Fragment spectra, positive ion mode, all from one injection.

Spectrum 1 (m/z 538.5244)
151.150 ... 3;
252.269 ... 11 = C17H34N+;
264.269 ... 100 = C18H34N+;
265.274 ... 23;
281.297 ... 5;
282.281 ... 60 = C18H36NO+;
283.281 ... 16;
299.308 ... 10;
309.114 ... 4;
365.161 ... 3
[M+H]+ of Cer 18:1;O2/16:0, C34H67NO3; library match, given at the level the spectrum supports. Retention 677 s.

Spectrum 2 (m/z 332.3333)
91.055 ... 47 = C7H7+;
92.058 ... 6;
137.011 ... 3;
153.004 ... 5;
155.022 ... 6;
171.013 ... 5;
240.270 ... 100 = C16H34N+;
241.273 ... 21;
332.334 ... 91 = precursor
Benzyl-dimethyl-tetradecylammonium, CCCCCCCCCCCCCC[N+](C)(C)Cc1ccccc1 or a close isomer (C23H42N, [M]+). Retention 466 s.
Ranked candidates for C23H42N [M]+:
Benzyl-dimethyl-tetradecylammonium, CCCCCCCCCCCCCC[N+](C)(C)Cc1ccccc1 0.97
other 0.03

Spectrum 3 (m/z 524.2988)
97.100 ... 9 = C7H13+;
98.984 ... 12 = H4O4P+;
149.059 ... 41 = C9H9O2+;
155.011 ... 15 = C3H8O5P+;
247.240 ... 9;
337.103 ... 22 = C13H22O8P+;
339.290 ... 100 = C21H39O3+;
340.298 ... 18;
341.305 ... 73 = C21H41O3+;
342.308 ... 22;
353.293 ... 10
The ion is C24H47NO9P+. Retention 397 s.

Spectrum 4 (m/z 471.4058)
71.013 ... 5 = C3H3O2+;
71.087 ... 12;
89.024 ... 100 = C3H5O3+;
99.010 ... 7;
107.033 ... 10 = C3H7O4+;
117.018 ... 29 = C4H5O4+;
135.029 ... 25 = C4H7O5+;
137.008 ... 6;
171.013 ... 13;
225.042 ... 6
The ion is C28H55O5+. Retention 655 s.

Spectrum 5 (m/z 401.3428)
95.085 ... 9 = C7H11+;
109.101 ... 7 = C8H13+;
145.100 ... 8 = C11H13+;
147.118 ... 7 = C11H15+;
157.102 ... 7;
159.118 ... 8 = C12H15+;
175.111 ... 16 = C12H15O+;
211.149 ... 5 = C16H19+;
253.195 ... 6;
291.271 ... 5;
365.321 ... 12 = C27H41+;
383.334 ... 22 = C27H43O+;
384.336 ... 7;
401.343 ... 100 = precursor
Ion C27H45O2+, likely [M+H]+ of C27H44O2; structure open. Likely class: Steroids and steroid derivatives. Retention 563 s.
Ranked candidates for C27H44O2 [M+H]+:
7-Oxocholesterol, CC(C)CCCC(C)C1CCC2C3C(=O)C=C4CC(O)CCC4(C)C3CCC12C 0.17
CC(C)CCCC(C)C1CC(O)C2C3CC=C4CC(=O)CCC4(C)C3CCC12C 0.08
alfacalcidol, C=C1C(=CC=C2CCCC3(C)C2CCC3C(C)CCCC(C)C)CC(O)CC1O 0.04
other 0.71

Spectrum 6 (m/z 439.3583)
121.101 ... 7 = C9H13+;
123.116 ... 4;
137.096 ... 3 = C9H13O+;
149.094 ... 6;
149.133 ... 4 = C11H17+;
191.182 ... 4;
201.164 ... 4 = C15H21+;
233.153 ... 5 = C15H21O2+;
233.191 ... 5 = C16H25O+;
287.237 ... 6 = C20H31O+;
301.220 ... 4;
343.267 ... 3;
421.346 ... 4 = C30H45O+;
439.357 ... 100 = precursor
Ion C30H47O2+, likely [M+H]+ of C30H46O2; structure open. Retention 574 s.
Ranked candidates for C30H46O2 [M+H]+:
Olean-12-ene-3,11-dione, CC1(C)CCC2(C)CCC3(C)C(=CC(=O)C4C5(C)CCC(=O)C(C)(C)C5CCC43C)C2C1 0.07
CC1CCC2(C)CCC3(C)C(=CC(=O)C4C5(C)CCC(=O)C(C)(C)C5CCC43C)C2C1C 0.05
CC1(CO)CCC2(C)CCC3(C)C(=CC(=O)C4C5(C)CC=CC(C)(C)C5CCC43C)C2C1 0.04
other 0.84

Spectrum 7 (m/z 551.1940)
105.034 ... 16 = C7H5O+;
149.060 ... 100 = C9H9O2+;
150.063 ... 10;
193.087 ... 6 = C11H13O3+
The ion is C30H31O10+. Retention 429 s.

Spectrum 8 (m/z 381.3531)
93.070 ... 21 = C7H9+;
95.086 ... 23 = C7H11+;
105.070 ... 20 = C8H9+;
107.085 ... 21 = C8H11+;
131.085 ... 32 = C10H11+;
133.101 ... 46 = C10H13+;
135.117 ... 19 = C10H15+;
145.101 ... 100 = C11H13+;
147.117 ... 60 = C11H15+;
159.117 ... 82 = C12H15+;
161.133 ... 25 = C12H17+;
173.131 ... 32 = C13H17+;
199.150 ... 21;
381.354 ... 78 = precursor
The ion is C28H45+. Likely class: Steroids and steroid derivatives. Retention 566 s.

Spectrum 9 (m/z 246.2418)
88.077 ... 14;
106.087 ... 13;
202.215 ... 5;
228.232 ... 19 = C14H30NO+;
229.235 ... 4;
246.242 ... 100 = precursor
The ion is C14H32NO2+. Retention 302 s.

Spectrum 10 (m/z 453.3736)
95.085 ... 33 = C7H11+;
123.118 ... 23;
135.116 ... 19 = C10H15+;
137.134 ... 88;
149.132 ... 25 = C11H17+;
189.164 ... 32 = C14H21+;
191.178 ... 20 = C14H23+;
201.164 ... 22 = C15H21+;
203.180 ... 100 = C15H23+;
213.165 ... 19;
215.179 ... 28 = C16H23+;
243.211 ... 23 = C18H27+;
393.351 ... 57 = C29H45+;
453.372 ... 24 = precursor
The ion is C31H49O2+. Likely class: Prenol lipids. Retention 619 s.

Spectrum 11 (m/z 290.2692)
88.077 ... 15 = C4H10NO+;
118.086 ... 8 = C5H12NO2+;
122.078 ... 5;
242.247 ... 100 = C15H32NO+;
243.251 ... 15;
272.257 ... 8 = C16H34NO2+;
290.268 ... 41 = precursor
Ion C16H36NO3+, likely [M+H]+ of C16H35NO3; structure open. Retention 350 s.
Ranked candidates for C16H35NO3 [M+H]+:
N,N-bis(2-hydroxyethyl)dodecan-1-amine oxide, CCCCCCCCCCCC[N+]([O-])(CCO)CCO 0.46
other 0.54

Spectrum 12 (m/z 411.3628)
95.085 ... 6 = C7H11+;
107.084 ... 5;
121.101 ... 4 = C9H13+;
135.117 ... 10 = C10H15+;
149.095 ... 7 = C10H13O+;
149.132 ... 6 = C11H17+;
157.101 ... 4 = C12H13+;
161.096 ... 16 = C11H13O+;
163.112 ... 9 = C11H15O+;
163.149 ... 8 = C12H19+;
175.111 ... 17 = C12H15O+;
176.116 ... 4;
275.273 ... 11 = C20H35+;
411.362 ... 100 = precursor
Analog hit: a known compound | CC(C)CCCC(C)C1CCC2C3=CC=C4CC(=O)CCC4(C)C3CCC21C | [M+H]+ | delta +28.0313 | +C2H4. Likely C29H46O, observed as [M+H]+. Retention 661 s.

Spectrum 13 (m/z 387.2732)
178.120 ... 21 = C9H17NNaO+;
196.128 ... 3;
205.131 ... 100 = C10H18N2NaO+;
206.134 ... 12;
223.143 ... 2
The ion is C20H36N4NaO2+. Retention 244 s.

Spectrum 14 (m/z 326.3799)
184.206 ... 2 = C12H26N+;
186.222 ... 20 = C12H28N+;
187.226 ... 2;
303.192 ... 1;
326.380 ... 100 = precursor
Didecyl-dimethylammonium, CCCCCCCCCC[N+](C)(C)CCCCCCCCCC or a close isomer (C22H48N, [M]+). Likely class: Organonitrogen compounds. Retention 492 s.
Ranked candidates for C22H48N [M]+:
Didecyl-dimethylammonium, CCCCCCCCCC[N+](C)(C)CCCCCCCCCC 0.96
other 0.04

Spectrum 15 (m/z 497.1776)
129.052 ... 9 = C4H10NaO3+;
233.077 ... 19 = C11H14NaO4+;
261.107 ... 2;
277.068 ... 28 = C12H14NaO6+;
278.074 ... 3;
375.140 ... 4 = C18H24NaO7+;
381.094 ... 15 = C19H18NaO7+;
382.099 ... 3;
497.179 ... 100 = precursor
Ion C25H30NaO9+, likely [M+Na]+ of C25H30O9; structure open. Retention 370 s.

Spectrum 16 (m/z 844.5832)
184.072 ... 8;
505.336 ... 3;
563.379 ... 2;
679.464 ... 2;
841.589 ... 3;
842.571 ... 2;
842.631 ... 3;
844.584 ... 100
Level 4: C49H83NO8P+. Retention 624 s.

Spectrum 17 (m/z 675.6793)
109.101 ... 6 = C8H13+;
111.117 ... 8 = C8H15+;
114.091 ... 7 = C6H12NO+;
125.097 ... 6;
135.117 ... 9 = C10H15+;
211.025 ... 6;
226.216 ... 6 = C14H28NO+;
268.266 ... 6;
303.306 ... 19 = C22H39+;
304.309 ... 6;
321.315 ... 26 = C22H41O+;
322.323 ... 8;
338.343 ... 100 = C22H44NO+;
339.347 ... 30
The ion is C44H87N2O2+. Retention 581 s.

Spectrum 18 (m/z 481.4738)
198.187 ... 19;
225.229 ... 12;
226.216 ... 93 = C14H28NO+;
227.218 ... 14;
243.242 ... 15 = C14H31N2O+;
254.249 ... 5 = C16H32NO+;
281.296 ... 15 = C18H37N2+;
282.279 ... 100 = C18H36NO+;
283.282 ... 21;
299.307 ... 11 = C18H39N2O+;
309.332 ... 4;
310.313 ... 8;
479.249 ... 4;
481.478 ... 5 = precursor
Ion C30H61N2O2+, likely [M+H]+ of C30H60N2O2; structure open. Retention 627 s.
Ranked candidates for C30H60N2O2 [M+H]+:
CCCCCCCCCCCCCCCC(=O)NCCNC(=O)CCCCCCCCCCC (in silico) 0.18
other 0.82

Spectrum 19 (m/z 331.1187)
105.033 ... 41 = C7H5O+;
106.037 ... 3;
121.028 ... 77 = C7H5O2+;
122.028 ... 3;
149.059 ... 100 = C9H9O2+;
150.062 ... 7;
165.054 ... 63 = C9H9O3+;
166.059 ... 6
Ion C18H19O6+, likely [M+H]+ of C18H18O6; structure open. Retention 399 s.
Ranked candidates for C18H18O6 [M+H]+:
O=C(OCCOCCOC(=O)c1ccc(O)cc1)c1ccccc1 (in silico) 0.17
O=C(OCCOCCOC(=O)c1ccccc1O)c1ccccc1 (in silico) 0.06
other 0.77

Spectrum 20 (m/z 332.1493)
105.033 ... 49 = C7H5O+;
106.037 ... 4;
149.059 ... 100 = C9H9O2+;
150.063 ... 9;
160.991 ... 3;
179.001 ... 9;
197.012 ... 19;
215.022 ... 31;
216.026 ... 3;
233.033 ... 2;
267.055 ... 3;
285.064 ... 4
The ion is C18H22NO5+. Likely class: Benzene and substituted derivatives. Retention 390 s.

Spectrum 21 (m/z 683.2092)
233.078 ... 100 = C11H14NaO4+;
234.081 ... 15;
337.105 ... 8;
353.100 ... 72;
354.104 ... 17;
355.219 ... 4;
369.067 ... 5;
371.187 ... 5 = C22H27O5+;
373.227 ... 25;
387.077 ... 24;
389.200 ... 9;
391.241 ... 7;
405.084 ... 12 = C19H17O10+;
565.307 ... 5
Ion C36H36NaO12+, likely [2M+Na]+ of C18H18O6; structure open. This ion alone may not settle the call. Retention 401 s.

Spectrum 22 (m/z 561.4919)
89.060 ... 11;
95.086 ... 14 = C7H11+;
102.068 ... 10;
121.065 ... 17 = C8H9O+;
133.085 ... 14;
177.114 ... 9;
247.206 ... 12 = C17H27O+;
307.264 ... 10 = C20H35O2+;
321.283 ... 9;
407.207 ... 8;
419.387 ... 8 = C28H51O2+;
451.236 ... 9;
543.480 ... 11 = C36H63O3+;
561.491 ... 100 = precursor
The ion is C36H65O4+. Retention 442 s.

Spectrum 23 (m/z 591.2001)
163.075 ... 17 = C10H11O2+;
164.078 ... 2;
307.095 ... 100;
308.098 ... 21;
309.102 ... 2
The ion is C34H32NaO8+. Retention 415 s.

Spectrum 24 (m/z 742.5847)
149.044 ... 9 = C5H9O5+;
167.055 ... 12 = C5H11O6+;
225.043 ... 10;
239.094 ... 11 = C15H13NO2+•;
250.251 ... 10 = C17H32N+;
262.253 ... 100 = C18H32N+;
263.256 ... 21;
280.263 ... 14 = C18H34NO+;
299.062 ... 38;
300.062 ... 8;
359.029 ... 22;
544.512 ... 17 = C36H66NO2+;
545.513 ... 8 = C33H69O5+;
562.519 ... 14 = C36H68NO3+
Ion C42H80NO9+, likely [M+H]+ of C42H79NO9; structure open. Retention 630 s.

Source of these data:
Mass spectrometer: maXis
Study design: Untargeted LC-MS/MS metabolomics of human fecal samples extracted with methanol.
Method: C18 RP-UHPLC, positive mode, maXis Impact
Run type: blank
Study: DDW fecal samples
Tags: human, fecal
